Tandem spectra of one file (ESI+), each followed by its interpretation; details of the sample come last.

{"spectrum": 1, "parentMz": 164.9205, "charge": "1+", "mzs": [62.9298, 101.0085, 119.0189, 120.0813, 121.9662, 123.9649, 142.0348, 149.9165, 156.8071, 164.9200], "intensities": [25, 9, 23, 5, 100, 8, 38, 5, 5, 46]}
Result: Unassigned. Retention 1318 s.

{"spectrum": 2, "parentMz": 160.1332, "charge": "1+", "mzs": [58.0659, 72.0451, 72.0815, 84.0814, 98.9847, 142.1226, 143.1261], "intensities": [5, 25, 10, 100, 7, 95, 6], "label": ["C3H8N+ (loss of C5H10O2)", "C3H6NO+ (loss of C5H12O)", "C4H10N+ (loss of C4H8O2)", "C5H10N+ (loss of C3H8O2)", "", "C8H16NO+ (loss of H2O)", ""]}
Result: Ion formula C8H18NO2+; adduct and structure open. Retention 1320 s.

{"spectrum": 3, "parentMz": 511.4727, "charge": "1+", "mzs": [57.0707, 71.0862, 85.1016, 92.0209, 101.0600, 111.0442, 129.0547, 147.0652, 311.2572, 470.3313], "intensities": [70, 100, 64, 19, 42, 44, 44, 19, 30, 7], "label": ["C4H9+", "C5H11+", "C6H13+", "", "C5H9O2+", "C6H7O2+", "C6H9O3+", "C6H11O4+", "", ""]}
Result: Ion formula C32H63O4+; adduct and structure open. Retention 1321 s.

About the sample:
Species: Homo sapiens
Mass spectrometer: Q-Exactive MS
Study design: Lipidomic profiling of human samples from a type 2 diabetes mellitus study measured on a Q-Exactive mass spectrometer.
Study: Lipidomic data of type 2 diabetes mellitus collected via Q-Exactive MS
MassIVE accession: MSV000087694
